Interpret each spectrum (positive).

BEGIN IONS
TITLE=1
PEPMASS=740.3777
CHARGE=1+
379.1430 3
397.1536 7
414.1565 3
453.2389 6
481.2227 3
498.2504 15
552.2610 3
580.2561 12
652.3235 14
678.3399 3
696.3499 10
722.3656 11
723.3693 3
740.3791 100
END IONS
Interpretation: C38H49F3N7O5+ fits the precursor and fragments; [M+H]+ of C38H48F3N7O5. Structure not assigned. Eluted at 4.7 min.
Peak assignments: 678.3399 = C36H43F3N7O3+ loss of C2H6O2 | 696.3499 = C36H45F3N7O4+ loss of C2H4O | 722.3656 = C38H47F3N7O4+ loss of H2O | 740.3791 = precursor

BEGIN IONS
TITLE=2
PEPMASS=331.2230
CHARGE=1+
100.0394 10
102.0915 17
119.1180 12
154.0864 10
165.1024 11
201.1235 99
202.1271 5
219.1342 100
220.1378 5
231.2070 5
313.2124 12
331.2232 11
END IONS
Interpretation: Ion C16H31N2O5+, likely [M+H]+ of C16H30N2O5; structure open. Estimated probability 1.00. Eluted at 4.2 min.
Peak assignments: 100.0394 = C4H6NO2+ | 102.0915 = C5H12NO+ | 119.1180 = C5H15N2O+ | 154.0864 = C8H12NO2+ loss of C8H19NO3 | 165.1024 = C9H13N2O+ loss of C7H18O4 | 219.1342 = C9H19N2O4+ loss of C7H12O | 231.2070 = C12H27N2O2+ loss of C4H4O3 | 313.2124 = C16H29N2O4+ loss of H2O | 331.2232 = precursor

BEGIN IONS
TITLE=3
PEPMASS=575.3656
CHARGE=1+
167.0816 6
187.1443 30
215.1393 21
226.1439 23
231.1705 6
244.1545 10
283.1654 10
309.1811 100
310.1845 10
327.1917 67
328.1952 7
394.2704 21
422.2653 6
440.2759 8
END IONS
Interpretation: Ion C27H51N4O9+, likely [M+H]+ of C27H50N4O9; structure open. Estimated probability 0.96. Eluted at 4.5 min.
Peak assignments: 167.0816 = C8H11N2O2+ | 187.1443 = C9H19N2O2+ | 215.1393 = C10H19N2O3+ | 226.1439 = C12H20NO3+ | 231.1705 = C11H23N2O3+ | 244.1545 = C12H22NO4+ | 283.1654 = C14H23N2O4+ | 309.1811 = C16H25N2O4+ | 327.1917 = C16H27N2O5+ | 394.2704 = C21H36N3O4+ loss of C6H15NO5 | 440.2759 = C22H38N3O6+ loss of C5H13NO3

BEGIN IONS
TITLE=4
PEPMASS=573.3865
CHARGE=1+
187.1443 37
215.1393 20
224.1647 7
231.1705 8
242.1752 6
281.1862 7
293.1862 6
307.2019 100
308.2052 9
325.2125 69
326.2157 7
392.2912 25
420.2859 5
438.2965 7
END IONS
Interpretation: Ion C28H53N4O8+, likely [M+H]+ of C28H52N4O8; structure open. Estimated probability 0.97. Eluted at 5.9 min.
Peak assignments: 187.1443 = C9H19N2O2+ | 215.1393 = C10H19N2O3+ | 224.1647 = C13H22NO2+ | 231.1705 = C11H23N2O3+ | 242.1752 = C13H24NO3+ | 281.1862 = C15H25N2O3+ | 293.1862 = C16H25N2O3+ | 307.2019 = C17H27N2O3+ | 325.2125 = C17H29N2O4+ | 392.2912 = C22H38N3O3+ loss of C6H15NO5 | 438.2965 = C23H40N3O5+ loss of C5H13NO3

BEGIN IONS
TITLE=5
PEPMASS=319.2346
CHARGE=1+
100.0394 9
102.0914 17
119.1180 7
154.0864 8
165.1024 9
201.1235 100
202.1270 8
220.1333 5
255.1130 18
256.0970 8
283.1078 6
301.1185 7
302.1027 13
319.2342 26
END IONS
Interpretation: The ion is C14H31N4O4+. Possibly formed in the source. Estimated probability 0.93. Eluted at 3.4 min.
Peak assignments: 100.0394 = C4H6NO2+ | 102.0914 = C5H12NO+ | 119.1180 = C5H15N2O+ | 154.0864 = C8H12NO2+ loss of C6H19N3O2 | 165.1024 = C9H13N2O+ loss of C5H18N2O3 | 319.2342 = precursor

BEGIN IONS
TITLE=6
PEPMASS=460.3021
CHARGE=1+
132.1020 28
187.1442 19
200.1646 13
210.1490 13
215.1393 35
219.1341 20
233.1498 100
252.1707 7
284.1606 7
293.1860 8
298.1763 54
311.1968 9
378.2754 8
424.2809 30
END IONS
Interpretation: Ion C22H42N3O7+, likely [M+H]+ of C22H41N3O7; structure open. Estimated probability 0.99. Eluted at 5.2 min.
Peak assignments: 132.1020 = C6H14NO2+ | 187.1442 = C9H19N2O2+ | 200.1646 = C11H22NO2+ | 210.1490 = C12H20NO2+ | 215.1393 = C10H19N2O3+ | 219.1341 = C9H19N2O4+ | 233.1498 = C10H21N2O4+ | 252.1707 = C13H22N3O2+ | 284.1606 = C13H22N3O4+ loss of C9H20O3 | 298.1763 = C14H24N3O4+ loss of C8H18O3 | 311.1968 = C16H27N2O4+ loss of C6H15NO3 | 378.2754 = C21H36N3O3+ loss of CH6O4 | 424.2809 = C22H38N3O5+ loss of 2 H2O

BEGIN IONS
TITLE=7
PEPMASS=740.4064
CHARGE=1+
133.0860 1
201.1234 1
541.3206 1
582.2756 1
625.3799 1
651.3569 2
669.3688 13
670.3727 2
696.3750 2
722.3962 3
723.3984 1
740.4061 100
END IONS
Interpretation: C45H53F3N3O3+ fits the precursor and fragments; [M+H]+ of C45H52F3N3O3. Structure not assigned. Eluted at 4.1 min.
Peak assignments: 582.2756 = C36H35F3N3O+ loss of C9H18O2 | 696.3750 = C43H49F3N3O2+ loss of C2H4O | 722.3962 = C45H51F3N3O2+ loss of H2O | 740.4061 = precursor

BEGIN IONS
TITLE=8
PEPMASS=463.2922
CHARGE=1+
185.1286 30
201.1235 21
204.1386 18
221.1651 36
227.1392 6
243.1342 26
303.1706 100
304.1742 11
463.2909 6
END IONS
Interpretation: Ion C24H39N4O5+, likely [M+H]+ of C24H38N4O5; structure open. Estimated probability 0.95. Eluted at 3.5 min.
Peak assignments: 185.1286 = C9H17N2O2+ | 204.1386 = C13H18NO+ | 221.1651 = C13H21N2O+ | 227.1392 = C11H19N2O3+ | 243.1342 = C11H19N2O4+ | 303.1706 = C17H23N2O3+ loss of C7H16N2O2 | 463.2909 = precursor
Chance of each structure for C24H38N4O5 [M+H]+: CC(=O)NCCCCCN(O)C(=O)CCC(=O)NCCCCCNC(=O)Cc1ccccc1 (in silico) (0.10) | CC(=O)N(O)CCCCCNC(=O)CCC(=O)N(O)CCCCc1cccc(CC2CC2)n1 (0.09) | none of these (0.81)

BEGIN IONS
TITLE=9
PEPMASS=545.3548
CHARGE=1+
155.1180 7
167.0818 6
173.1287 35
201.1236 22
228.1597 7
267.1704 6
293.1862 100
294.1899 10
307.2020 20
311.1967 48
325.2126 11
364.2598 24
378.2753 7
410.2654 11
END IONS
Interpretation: Ion C26H49N4O8+, likely [M+H]+ of C26H48N4O8; structure open. Estimated probability 0.94. Eluted at 5.3 min.
Peak assignments: 155.1180 = C8H15N2O+ | 167.0818 = C8H11N2O2+ | 173.1287 = C8H17N2O2+ | 228.1597 = C12H22NO3+ | 267.1704 = C14H23N2O3+ | 293.1862 = C16H25N2O3+ | 307.2020 = C17H27N2O3+ | 311.1967 = C16H27N2O4+ | 325.2126 = C17H29N2O4+ | 364.2598 = C20H34N3O3+ loss of C6H15NO5 | 378.2753 = C21H36N3O3+ loss of C5H13NO5 | 410.2654 = C21H36N3O5+ loss of C5H13NO3
Chance of each structure for C26H48N4O8 [M+H]+: CCCCCCCC(=O)NC(C(=O)NC(C(=O)NC(C(=O)NC(C(=O)O)C(C)C)C(C)C)C(C)O)C(C)O (in silico) (0.12) | none of these (0.88)

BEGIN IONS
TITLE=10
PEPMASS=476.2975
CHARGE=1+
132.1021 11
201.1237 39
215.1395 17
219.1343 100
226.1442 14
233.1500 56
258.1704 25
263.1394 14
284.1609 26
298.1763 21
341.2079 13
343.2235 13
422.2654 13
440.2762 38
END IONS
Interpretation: Ion C22H42N3O8+, likely [M+H]+ of C22H41N3O8; structure open. Estimated probability 0.98. Eluted at 3.4 min.
Peak assignments: 132.1021 = C6H14NO2+ | 215.1395 = C10H19N2O3+ | 219.1343 = C9H19N2O4+ | 226.1442 = C12H20NO3+ | 233.1500 = C10H21N2O4+ | 258.1704 = C13H24NO4+ | 284.1609 = C13H22N3O4+ loss of C9H20O4 | 298.1763 = C14H24N3O4+ loss of C8H18O4 | 341.2079 = C17H29N2O5+ loss of C5H13NO3 | 343.2235 = C17H31N2O5+ loss of C5H11NO3 | 422.2654 = C22H36N3O5+ loss of 3 H2O | 440.2762 = C22H38N3O6+ loss of 2 H2O

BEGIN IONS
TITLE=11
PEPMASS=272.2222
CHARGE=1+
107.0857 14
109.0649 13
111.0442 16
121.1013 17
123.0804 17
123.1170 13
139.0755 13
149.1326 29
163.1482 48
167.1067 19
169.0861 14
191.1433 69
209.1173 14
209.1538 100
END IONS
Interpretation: Ion C15H30NO3+, likely [M+NH4]+ of C15H26O3; structure open. Estimated probability 0.97. Eluted at 4.6 min.
Peak assignments: 107.0857 = C8H11+ loss of C7H19NO3 | 109.0649 = C7H9O+ loss of C8H21NO2 | 111.0442 = C6H7O2+ loss of C9H23NO | 121.1013 = C9H13+ loss of C6H17NO3 | 123.0804 = C8H11O+ loss of C7H19NO2 | 123.1170 = C9H15+ loss of C6H15NO3 | 139.0755 = C8H11O2+ loss of C7H19NO | 149.1326 = C11H17+ loss of C4H13NO3 | 163.1482 = C12H19+ loss of C3H11NO3 | 191.1433 = C13H19O+ loss of C2H11NO2 | 209.1538 = C13H21O2+ loss of C2H9NO

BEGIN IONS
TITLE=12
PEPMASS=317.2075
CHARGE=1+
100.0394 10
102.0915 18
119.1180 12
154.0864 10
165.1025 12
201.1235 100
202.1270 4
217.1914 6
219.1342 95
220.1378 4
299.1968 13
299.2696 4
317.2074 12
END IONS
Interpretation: Ion C15H29N2O5+, likely [M+H]+ of C15H28N2O5; structure open. Estimated probability 0.99. Eluted at 3.7 min.
Peak assignments: 100.0394 = C4H6NO2+ | 102.0915 = C5H12NO+ | 119.1180 = C5H15N2O+ loss of C10H14O4 | 154.0864 = C8H12NO2+ loss of C7H17NO3 | 165.1025 = C9H13N2O+ loss of C6H16O4 | 217.1914 = C11H25N2O2+ loss of C4H4O3 | 219.1342 = C9H19N2O4+ loss of C6H10O | 299.1968 = C15H27N2O4+ loss of H2O | 317.2074 = precursor

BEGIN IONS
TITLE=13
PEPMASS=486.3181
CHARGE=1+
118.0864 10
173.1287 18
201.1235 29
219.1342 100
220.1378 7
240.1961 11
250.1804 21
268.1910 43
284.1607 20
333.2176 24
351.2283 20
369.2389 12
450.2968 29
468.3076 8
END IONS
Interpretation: Ion C24H44N3O7+, likely [M+H]+ of C24H43N3O7; structure open. Estimated probability 0.97. Eluted at 4.8 min.
Peak assignments: 118.0864 = C5H12NO2+ | 173.1287 = C8H17N2O2+ | 219.1342 = C9H19N2O4+ | 240.1961 = C14H26NO2+ | 250.1804 = C15H24NO2+ | 268.1910 = C15H26NO3+ | 284.1607 = C13H22N3O4+ | 351.2283 = C19H31N2O4+ loss of C5H13NO3 | 369.2389 = C19H33N2O5+ loss of C5H11NO2 | 450.2968 = C24H40N3O5+ loss of 2 H2O | 468.3076 = C24H42N3O6+ loss of H2O

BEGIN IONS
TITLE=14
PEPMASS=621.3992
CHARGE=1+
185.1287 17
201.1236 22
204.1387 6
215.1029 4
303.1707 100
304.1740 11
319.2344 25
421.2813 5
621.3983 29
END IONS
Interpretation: Ion C31H53N6O7+, likely [M+H]+ of C31H52N6O7; structure open. Estimated probability 0.90. Eluted at 3.4 min.
Peak assignments: 185.1287 = C9H17N2O2+ | 204.1387 = C13H18NO+ | 303.1707 = C17H23N2O3+ | 319.2344 = C14H31N4O4+ | 421.2813 = C22H37N4O4+ | 621.3983 = precursor

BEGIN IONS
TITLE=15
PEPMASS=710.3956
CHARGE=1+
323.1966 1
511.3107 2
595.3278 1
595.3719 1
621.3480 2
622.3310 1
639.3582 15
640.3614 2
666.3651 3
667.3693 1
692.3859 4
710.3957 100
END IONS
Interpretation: Precursor ion composition C41H50F2N7O2+; no structure assigned. Eluted at 4.5 min.
Peak assignments: 323.1966 = C18H23N6+ | 622.3310 = C36H41FN7O2+ loss of C5H9F | 666.3651 = C40H46F2N5O2+ loss of CH4N2 | 692.3859 = C41H48F2N7O+ loss of H2O | 710.3957 = precursor

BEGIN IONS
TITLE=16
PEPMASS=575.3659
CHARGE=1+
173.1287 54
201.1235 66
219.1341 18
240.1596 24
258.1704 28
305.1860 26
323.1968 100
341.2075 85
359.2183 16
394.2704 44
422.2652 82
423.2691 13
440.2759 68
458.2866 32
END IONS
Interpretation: Ion C27H51N4O9+, likely [M+H]+ of C27H50N4O9; structure open. Estimated probability 0.93. Eluted at 3.9 min.
Peak assignments: 173.1287 = C8H17N2O2+ | 219.1341 = C9H19N2O4+ | 240.1596 = C13H22NO3+ | 258.1704 = C13H24NO4+ | 305.1860 = C17H25N2O3+ | 323.1968 = C17H27N2O4+ | 341.2075 = C17H29N2O5+ | 359.2183 = C17H31N2O6+ | 394.2704 = C21H36N3O4+ loss of C6H15NO5 | 422.2652 = C24H38O6+• | 440.2759 = C22H38N3O6+ loss of C5H13NO3 | 458.2866 = C22H40N3O7+ loss of C5H11NO2

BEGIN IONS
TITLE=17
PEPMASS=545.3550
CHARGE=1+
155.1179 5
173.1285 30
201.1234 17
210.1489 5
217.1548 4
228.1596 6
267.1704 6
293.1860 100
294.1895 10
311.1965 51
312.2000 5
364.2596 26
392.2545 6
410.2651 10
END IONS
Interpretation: Ion C26H49N4O8+, likely [M+H]+ of C26H48N4O8; structure open. Estimated probability 0.95. Eluted at 5.2 min.
Peak assignments: 155.1179 = C8H15N2O+ | 173.1285 = C8H17N2O2+ | 210.1489 = C12H20NO2+ | 217.1548 = C10H21N2O3+ | 228.1596 = C12H22NO3+ | 267.1704 = C14H23N2O3+ | 293.1860 = C16H25N2O3+ | 311.1965 = C16H27N2O4+ | 364.2596 = C20H34N3O3+ loss of C6H15NO5 | 410.2651 = C21H36N3O5+ loss of C5H13NO3
Chance of each structure for C26H48N4O8 [M+H]+: CCCCCCCC(=O)NC(C(=O)NC(C(=O)NC(C(=O)NC(C(=O)O)C(C)C)C(C)C)C(C)O)C(C)O (in silico) (0.12) | none of these (0.88)

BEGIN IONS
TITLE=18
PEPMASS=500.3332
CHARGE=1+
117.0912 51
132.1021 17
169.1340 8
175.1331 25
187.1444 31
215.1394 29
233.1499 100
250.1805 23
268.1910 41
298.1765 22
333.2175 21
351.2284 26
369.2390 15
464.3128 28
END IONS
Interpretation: Ion C25H46N3O7+, likely [M+H]+ of C25H45N3O7; structure open. Estimated probability 0.97. Eluted at 5.0 min.
Peak assignments: 117.0912 = C6H13O2+ | 132.1021 = C6H14NO2+ | 169.1340 = C9H17N2O+ | 175.1331 = C9H19O3+ | 187.1444 = C9H19N2O2+ | 215.1394 = C10H19N2O3+ | 233.1499 = C10H21N2O4+ | 250.1805 = C15H24NO2+ | 268.1910 = C15H26NO3+ | 298.1765 = C14H24N3O4+ | 351.2284 = C19H31N2O4+ loss of C6H15NO3 | 369.2390 = C19H33N2O5+ loss of C6H13NO2 | 464.3128 = C25H42N3O5+ loss of 2 H2O

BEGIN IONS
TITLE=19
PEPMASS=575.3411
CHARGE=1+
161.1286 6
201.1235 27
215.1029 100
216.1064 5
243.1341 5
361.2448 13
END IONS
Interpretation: Ion C25H47N6O9+, likely [M+H]+ of C25H46N6O9; structure open. Estimated probability 0.99. Eluted at 3.4 min.
Peak assignments: 161.1286 = C7H17N2O2+ | 361.2448 = C16H33N4O5+

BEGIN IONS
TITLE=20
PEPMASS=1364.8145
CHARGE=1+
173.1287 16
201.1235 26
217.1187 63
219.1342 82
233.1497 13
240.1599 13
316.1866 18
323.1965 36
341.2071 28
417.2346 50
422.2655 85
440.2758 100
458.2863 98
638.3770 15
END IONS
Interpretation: No confident match or formula. Eluted at 4.1 min.

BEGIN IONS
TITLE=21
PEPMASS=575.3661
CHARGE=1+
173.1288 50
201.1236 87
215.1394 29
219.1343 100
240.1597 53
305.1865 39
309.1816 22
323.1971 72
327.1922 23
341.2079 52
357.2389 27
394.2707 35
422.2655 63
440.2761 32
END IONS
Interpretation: Ion C27H51N4O9+, likely [M+H]+ of C27H50N4O9; structure open. Estimated probability 0.91. Eluted at 3.8 min.
Peak assignments: 173.1288 = C8H17N2O2+ | 215.1394 = C10H19N2O3+ | 219.1343 = C9H19N2O4+ | 240.1597 = C13H22NO3+ | 305.1865 = C17H25N2O3+ | 309.1816 = C16H25N2O4+ | 323.1971 = C17H27N2O4+ | 327.1922 = C16H27N2O5+ | 341.2079 = C17H29N2O5+ | 357.2389 = C18H33N2O5+ | 394.2707 = C21H36N3O4+ loss of C6H15NO5 | 422.2655 = C24H38O6+• | 440.2761 = C22H38N3O6+ loss of C5H13NO3

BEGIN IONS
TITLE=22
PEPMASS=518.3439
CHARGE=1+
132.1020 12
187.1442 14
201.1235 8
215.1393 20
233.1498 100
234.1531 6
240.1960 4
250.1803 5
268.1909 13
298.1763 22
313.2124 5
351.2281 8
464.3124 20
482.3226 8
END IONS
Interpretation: Ion C25H48N3O8+, likely [M+H]+ of C25H47N3O8; structure open. Estimated probability 1.00. Eluted at 4.4 min.
Peak assignments: 132.1020 = C6H14NO2+ | 187.1442 = C9H19N2O2+ | 215.1393 = C10H19N2O3+ | 233.1498 = C10H21N2O4+ | 240.1960 = C14H26NO2+ | 250.1803 = C15H24NO2+ | 268.1909 = C15H26NO3+ | 298.1763 = C14H24N3O4+ | 313.2124 = C16H29N2O4+ | 464.3124 = C25H42N3O5+ loss of 3 H2O | 482.3226 = C25H44N3O6+ loss of 2 H2O

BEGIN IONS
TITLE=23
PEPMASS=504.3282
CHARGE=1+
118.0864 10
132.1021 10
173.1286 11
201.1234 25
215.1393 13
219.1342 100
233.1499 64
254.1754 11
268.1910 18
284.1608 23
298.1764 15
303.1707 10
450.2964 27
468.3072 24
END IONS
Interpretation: Ion C24H46N3O8+, likely [M+H]+ of C24H45N3O8; structure open. Estimated probability 0.97. Eluted at 4.1 min.
Peak assignments: 118.0864 = C5H12NO2+ | 132.1021 = C6H14NO2+ | 173.1286 = C8H17N2O2+ | 215.1393 = C10H19N2O3+ | 219.1342 = C9H19N2O4+ | 233.1499 = C10H21N2O4+ | 254.1754 = C14H24NO3+ | 268.1910 = C15H26NO3+ | 284.1608 = C13H22N3O4+ | 298.1764 = C14H24N3O4+ | 450.2964 = C24H40N3O5+ loss of 3 H2O | 468.3072 = C24H42N3O6+ loss of 2 H2O

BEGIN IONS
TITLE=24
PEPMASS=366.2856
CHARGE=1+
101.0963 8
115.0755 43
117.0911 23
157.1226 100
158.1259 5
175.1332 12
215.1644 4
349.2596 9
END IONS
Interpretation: Ion C18H40NO6+, likely [M+NH4]+ of C18H36O6; structure open. Estimated probability 0.99. Eluted at 5.3 min.
Peak assignments: 101.0963 = C6H13O+ | 115.0755 = C6H11O2+ | 117.0911 = C6H13O2+ | 157.1226 = C9H17O2+ | 175.1332 = C9H19O3+ loss of C9H21NO3 | 349.2596 = C18H37O6+ loss of NH3
Chance of each structure for C18H36O6 [M+NH4]+: 1,5,9,13,17,21-hexaoxacyclotetracosane, C1COCCCOCCCOCCCOCCCOCCCOC1 (0.08) | CC1COC(C)COC(C)COC(C)COC(C)COC(C)CO1 (0.08) | none of these (0.84)

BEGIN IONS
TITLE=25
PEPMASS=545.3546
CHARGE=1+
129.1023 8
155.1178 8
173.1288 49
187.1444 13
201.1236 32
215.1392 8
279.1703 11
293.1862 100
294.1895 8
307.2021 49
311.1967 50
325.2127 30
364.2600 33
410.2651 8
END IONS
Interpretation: Ion C26H49N4O8+, likely [M+H]+ of C26H48N4O8; structure open. Estimated probability 0.91. Eluted at 5.3 min.
Peak assignments: 129.1023 = C6H13N2O+ | 155.1178 = C8H15N2O+ | 173.1288 = C8H17N2O2+ | 187.1444 = C9H19N2O2+ | 215.1392 = C10H19N2O3+ | 279.1703 = C15H23N2O3+ | 293.1862 = C16H25N2O3+ | 307.2021 = C17H27N2O3+ | 311.1967 = C16H27N2O4+ | 325.2127 = C17H29N2O4+ | 364.2600 = C20H34N3O3+ loss of C6H15NO5 | 410.2651 = C21H36N3O5+ loss of C5H13NO3
Chance of each structure for C26H48N4O8 [M+H]+: CCCCCCCC(=O)NC(C(=O)NC(C(=O)NC(C(=O)NC(C(=O)O)C(C)C)C(C)C)C(C)O)C(C)O (in silico) (0.12) | none of these (0.88)

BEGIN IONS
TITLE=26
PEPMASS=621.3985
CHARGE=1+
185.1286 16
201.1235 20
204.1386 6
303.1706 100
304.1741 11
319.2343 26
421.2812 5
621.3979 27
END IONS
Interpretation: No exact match. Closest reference: legonoxamine A, NCCCCCN(O)C(=O)CCC(=O)NCCCCCN(O)C(=O)CCC(=O)NCCCCCN(O)C(=O)Cc1ccccc1 ([M+H]+ 637.3919), shifted by -15.9949 (-O). Formula C31H52N6O7, [M+H]+. The formula is firmer than the structure. Eluted at 3.3 min.
Peak assignments: 303.1706 = C17H23N2O3+ | 319.2343 = C14H31N4O4+ | 421.2812 = C22H37N4O4+ | 621.3979 = precursor

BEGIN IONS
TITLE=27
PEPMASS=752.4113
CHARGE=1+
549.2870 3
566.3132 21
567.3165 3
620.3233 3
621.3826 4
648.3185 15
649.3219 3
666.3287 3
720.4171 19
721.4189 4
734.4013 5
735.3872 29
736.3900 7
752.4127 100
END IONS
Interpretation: Ion C40H53F3N7O4+; neutral C40H52F3N7O4, RDBE 17; structure open. Eluted at 5.6 min.
Peak assignments: 549.2870 = C31H38FN4O4+ | 620.3233 = C35H41F3N5O2+ loss of C5H12N2O2 | 734.4013 = C40H51F3N7O3+ loss of H2O | 735.3872 = C40H50F3N6O4+ loss of NH3 | 752.4127 = precursor

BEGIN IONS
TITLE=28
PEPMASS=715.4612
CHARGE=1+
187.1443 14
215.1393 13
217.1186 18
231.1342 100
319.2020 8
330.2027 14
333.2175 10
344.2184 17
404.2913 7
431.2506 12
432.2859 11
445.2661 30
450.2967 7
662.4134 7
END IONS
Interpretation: Ion C34H63N6O10+, likely [M+NH4]+ of C34H59N5O10; structure open. Estimated probability 0.91. Eluted at 5.7 min.
Peak assignments: 187.1443 = C9H19N2O2+ | 215.1393 = C10H19N2O3+ | 319.2020 = C18H27N2O3+ | 330.2027 = C15H28N3O5+ | 333.2175 = C19H29N2O3+ | 344.2184 = C16H30N3O5+ | 404.2913 = C23H38N3O3+ | 431.2506 = C19H35N4O7+ | 432.2859 = C24H38N3O4+ | 445.2661 = C20H37N4O7+ | 450.2967 = C24H40N3O5+ | 662.4134 = C34H56N5O8+ loss of 2 H2O + NH3

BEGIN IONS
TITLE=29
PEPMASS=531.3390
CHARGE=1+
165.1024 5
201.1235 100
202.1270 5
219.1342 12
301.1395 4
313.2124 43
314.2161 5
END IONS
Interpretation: Ion C25H47N4O8+, likely [M+H]+ of C25H46N4O8; structure open. Estimated probability 0.98. Eluted at 4.4 min.
Peak assignments: 165.1024 = C9H13N2O+ | 219.1342 = C9H19N2O4+ | 301.1395 = C13H21N2O6+ | 313.2124 = C16H29N2O4+

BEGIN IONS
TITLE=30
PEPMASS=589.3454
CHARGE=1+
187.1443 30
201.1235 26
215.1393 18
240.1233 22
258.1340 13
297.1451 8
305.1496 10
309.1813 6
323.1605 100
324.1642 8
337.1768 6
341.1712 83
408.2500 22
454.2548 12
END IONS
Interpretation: Unassigned. Eluted at 3.7 min.

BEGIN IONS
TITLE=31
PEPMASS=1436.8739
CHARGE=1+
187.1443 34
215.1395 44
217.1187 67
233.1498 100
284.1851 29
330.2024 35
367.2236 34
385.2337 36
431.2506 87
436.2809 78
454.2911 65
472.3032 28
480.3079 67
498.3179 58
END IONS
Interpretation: Not annotated. Eluted at 4.4 min.

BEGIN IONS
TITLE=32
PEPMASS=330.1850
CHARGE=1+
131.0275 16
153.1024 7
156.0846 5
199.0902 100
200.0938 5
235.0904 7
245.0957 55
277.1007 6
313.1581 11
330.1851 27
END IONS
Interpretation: Ion formula probably C15H28N3O3S+. Estimated probability 0.81. Eluted at 3.7 min.
Peak assignments: 131.0275 = C4H7N2OS+ loss of C11H21NO2 | 153.1024 = C8H13N2O+ loss of C7H15NO2S | 156.0846 = C8H14NS+ loss of C7H14N2O3 | 199.0902 = C9H15N2OS+ loss of C6H13NO2 | 235.0904 = C12H15N2OS+ loss of C3H13NO2 | 245.0957 = C10H17N2O3S+ loss of C5H11N | 313.1581 = C15H25N2O3S+ loss of NH3 | 330.1851 = precursor

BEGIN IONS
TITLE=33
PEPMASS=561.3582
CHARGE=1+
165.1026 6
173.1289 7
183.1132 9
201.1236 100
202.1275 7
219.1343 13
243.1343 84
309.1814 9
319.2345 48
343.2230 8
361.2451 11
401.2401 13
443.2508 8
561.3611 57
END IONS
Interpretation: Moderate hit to deferoxamine, CC(=O)N(O)CCCCCNC(=O)CCC(=O)N(O)CCCCCNC(=O)CCC(=O)N(O)CCCCCN; C25H48N6O8 as [M+H]+. The formula is firmer than the structure. Eluted at 3.6 min.
Peak assignments: 165.1026 = C9H13N2O+ | 183.1132 = C9H15N2O2+ | 319.2345 = C14H31N4O4+ | 361.2451 = C16H33N4O5+ | 401.2401 = C18H33N4O6+ loss of C7H16N2O2 | 443.2508 = C20H35N4O7+ loss of C5H14N2O | 561.3611 = precursor

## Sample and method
Organism or sample type: Streptomyces sp.
MS platform: Q Exactive
Method: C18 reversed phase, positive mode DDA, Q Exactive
Extract: methanol
Material: culture extract
Medium: ISP-2 agar
Time: 14 days
Dataset: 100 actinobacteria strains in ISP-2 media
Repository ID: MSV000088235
